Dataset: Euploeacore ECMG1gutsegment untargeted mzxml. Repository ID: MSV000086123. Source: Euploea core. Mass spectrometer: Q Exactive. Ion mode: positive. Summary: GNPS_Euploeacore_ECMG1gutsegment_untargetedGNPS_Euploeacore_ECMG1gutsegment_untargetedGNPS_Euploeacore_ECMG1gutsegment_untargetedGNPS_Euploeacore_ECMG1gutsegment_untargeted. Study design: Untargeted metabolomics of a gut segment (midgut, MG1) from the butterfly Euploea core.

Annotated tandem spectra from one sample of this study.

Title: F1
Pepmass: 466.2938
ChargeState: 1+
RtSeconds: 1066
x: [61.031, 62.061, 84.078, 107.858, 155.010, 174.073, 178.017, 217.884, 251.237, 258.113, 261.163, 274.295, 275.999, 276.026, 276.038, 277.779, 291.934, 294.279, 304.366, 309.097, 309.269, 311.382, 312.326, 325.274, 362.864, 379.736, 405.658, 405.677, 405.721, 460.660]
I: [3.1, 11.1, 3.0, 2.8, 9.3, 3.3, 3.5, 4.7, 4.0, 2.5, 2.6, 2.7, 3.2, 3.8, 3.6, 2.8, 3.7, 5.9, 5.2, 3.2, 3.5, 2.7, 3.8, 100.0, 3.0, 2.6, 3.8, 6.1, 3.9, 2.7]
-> LPE 17:1, C22H44NO7P, [M+H]+; lysophosphatidylethanolamine by its class-specific fragments.
Fragment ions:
- 62.061 C2H8NO+
- 155.010 C3H8O5P+
- 294.279 C19H36NO+
- 325.274 C20H37O3+

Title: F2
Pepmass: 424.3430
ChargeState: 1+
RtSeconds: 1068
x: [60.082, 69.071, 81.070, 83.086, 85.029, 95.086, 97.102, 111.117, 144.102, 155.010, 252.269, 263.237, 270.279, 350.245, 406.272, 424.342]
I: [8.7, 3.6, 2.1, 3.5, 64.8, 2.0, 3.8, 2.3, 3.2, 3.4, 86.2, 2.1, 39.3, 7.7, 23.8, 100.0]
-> CAR 18:2, C25H45NO4, [M+H]+; acylcarnitine by its class-specific fragments. Double-bond position and branching are not determined.
Fragment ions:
- 60.082 C3H10N+
- 69.071 C5H9+
- 83.086 C6H11+
- 85.029 C4H5O2+
- 97.102 C7H13+
- 252.269 C17H34N+
- 270.279 C17H36NO+
- 424.342 precursor

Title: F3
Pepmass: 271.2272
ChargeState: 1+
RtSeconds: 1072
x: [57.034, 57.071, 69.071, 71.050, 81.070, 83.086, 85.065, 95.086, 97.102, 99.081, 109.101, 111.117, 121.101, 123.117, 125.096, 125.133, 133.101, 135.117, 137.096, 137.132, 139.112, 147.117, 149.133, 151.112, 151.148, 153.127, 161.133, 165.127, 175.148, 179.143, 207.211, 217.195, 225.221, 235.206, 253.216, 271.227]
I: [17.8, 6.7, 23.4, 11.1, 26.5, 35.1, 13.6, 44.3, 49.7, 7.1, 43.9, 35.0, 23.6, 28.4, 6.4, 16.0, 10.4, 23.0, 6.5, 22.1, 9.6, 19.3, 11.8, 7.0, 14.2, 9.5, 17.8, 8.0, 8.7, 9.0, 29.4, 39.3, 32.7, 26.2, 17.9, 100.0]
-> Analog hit: 12-Hydroxy lauric acid | O=C(O)CCCCCCCCCCCO | [M+H]+ | delta +54.0470 | +C4H6. That gives C16H30O3 ([M+H]+). Treat the relationship as a lead only.
Fragment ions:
- 57.034 C3H5O+
- 57.071 C4H9+
- 69.071 C5H9+
- 71.050 C4H7O+
- 81.070 C6H9+
- 83.086 C6H11+
- 85.065 C5H9O+
- 95.086 C7H11+
- 97.102 C7H13+
- 99.081 C6H11O+
- 109.101 C8H13+
- 111.117 C8H15+
- 121.101 C9H13+
- 123.117 C9H15+
- 125.096 C8H13O+
- 125.133 C9H17+
- 133.101 C10H13+
- 135.117 C10H15+
- 137.096 C9H13O+
- 137.132 C10H17+
- 139.112 C9H15O+
- 147.117 C11H15+
- 149.133 C11H17+
- 151.148 C11H19+
- 153.127 C10H17O+
- 175.148 C13H19+ (C3H12O3 lost)
- 217.195 C16H25+ (3 H2O lost)
- 235.206 C16H27O+ (2 H2O lost)
- 253.216 C16H29O2+ (H2O lost)
- 271.227 precursor

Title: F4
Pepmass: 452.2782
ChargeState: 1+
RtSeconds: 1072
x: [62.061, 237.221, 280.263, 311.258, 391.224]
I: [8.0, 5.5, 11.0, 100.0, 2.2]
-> Fragments are those of a lysophosphatidylethanolamine. Mass fits LPE 16:1, C21H42NO7P, as [M+H]+.
Fragment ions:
- 62.061 C2H8NO+
- 237.221 C16H29O+
- 280.263 C18H34NO+
- 311.258 C19H35O3+

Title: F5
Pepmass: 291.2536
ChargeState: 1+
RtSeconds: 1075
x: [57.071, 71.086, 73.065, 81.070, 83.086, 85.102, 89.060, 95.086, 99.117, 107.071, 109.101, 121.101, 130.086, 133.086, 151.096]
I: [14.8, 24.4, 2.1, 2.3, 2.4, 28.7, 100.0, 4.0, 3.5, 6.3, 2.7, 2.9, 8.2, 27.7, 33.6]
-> Ion C16H35O4+, likely [M+H]+ of C16H34O4; structure open. Likely class: Organooxygen compounds. Confidence 0.96.
Ranked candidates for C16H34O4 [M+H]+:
- 2-[2-(2-decoxyethoxy)ethoxy]ethanol, CCCCCCCCCCOCCOCCOCCO, p=30%
- 2-[2-[2-(8-methylnonoxy)ethoxy]ethoxy]ethanol, CC(C)CCCCCCCOCCOCCOCCO, p=16%
- 2-[2-[2-(7-methylnonoxy)ethoxy]ethoxy]ethanol, CCC(C)CCCCCCOCCOCCOCCO, p=6%
- 2-[2-[2-(3-methylnonoxy)ethoxy]ethoxy]ethanol, CCCCCCC(C)CCOCCOCCOCCO, p=6%
- none of these, p=42%
Fragment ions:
- 57.071 C4H9+
- 71.086 C5H11+
- 85.102 C6H13+
- 107.071 C4H11O3+
- 151.096 C6H15O4+
